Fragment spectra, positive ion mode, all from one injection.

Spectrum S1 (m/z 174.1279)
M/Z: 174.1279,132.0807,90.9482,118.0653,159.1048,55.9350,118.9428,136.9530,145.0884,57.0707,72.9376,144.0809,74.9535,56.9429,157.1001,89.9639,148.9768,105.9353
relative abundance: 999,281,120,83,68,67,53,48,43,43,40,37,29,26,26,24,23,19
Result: Likely formula C12H15N ([M+H]+, ion C12H16N+). RT 19 s.
Possible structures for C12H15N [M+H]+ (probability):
- 2,2,4-Trimethyl-1,2-dihydroquinoline, CC1=CC(C)(C)Nc2ccccc21 (0.33)
- not listed (0.67)
Fragment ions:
- 174.1279 precursor
- 159.1048 C11H13N+•
- 145.0884 C10H11N+•
- 144.0809 C10H10N+ (C2H6 lost)
- 132.0807 C9H10N+ (C3H6 lost)
- 118.0653 C8H8N+ (C4H8 lost)
- 57.0707 C4H9+

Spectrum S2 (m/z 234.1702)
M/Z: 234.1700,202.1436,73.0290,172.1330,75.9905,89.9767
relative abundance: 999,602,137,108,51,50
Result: Ion formula C11H24NO4+; adduct and structure open. RT 38 s.
Fragment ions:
- 234.1700 precursor
- 202.1436 C10H20NO3+ (CH4O lost)
- 172.1330 C9H18NO2+ (C2H6O2 lost)
- 73.0290 C3H5O2+

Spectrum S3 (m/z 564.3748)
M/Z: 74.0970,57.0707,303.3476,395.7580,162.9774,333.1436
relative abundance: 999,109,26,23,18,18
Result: Not annotated. RT 453 s.

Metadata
MS platform: Q Exactive HF
Study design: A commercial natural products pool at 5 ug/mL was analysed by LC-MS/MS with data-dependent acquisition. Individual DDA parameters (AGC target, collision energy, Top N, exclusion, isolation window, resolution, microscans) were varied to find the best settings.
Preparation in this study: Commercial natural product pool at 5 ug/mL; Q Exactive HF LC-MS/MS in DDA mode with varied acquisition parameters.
Dose: 5 ug/mL
Material: commercial natural products pool
Method: DDA, monoisotopic selection on
Data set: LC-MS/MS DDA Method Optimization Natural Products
Keywords: Natural compounds, Parameters, DDA
